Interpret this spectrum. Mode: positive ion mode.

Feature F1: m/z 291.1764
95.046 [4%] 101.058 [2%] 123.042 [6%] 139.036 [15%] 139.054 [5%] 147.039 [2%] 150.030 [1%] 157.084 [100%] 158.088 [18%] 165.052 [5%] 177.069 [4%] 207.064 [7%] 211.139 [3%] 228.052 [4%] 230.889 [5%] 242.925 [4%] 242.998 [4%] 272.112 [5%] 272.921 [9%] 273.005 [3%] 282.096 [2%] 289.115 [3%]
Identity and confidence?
Ion formula C12H28NaO6+; adduct and structure open. This ion alone may not settle the call. Confidence 0.90. Eluted at 2.0 min.

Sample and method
Sample origin: Homo sapiens
MS platform: maXis
Clinical group: healthy
Material: facial skin swab
Method: C18 reverse phase, ESI positive, maXis
Extract: ethanol-water 1:1
Data set: Shiseido skin samples
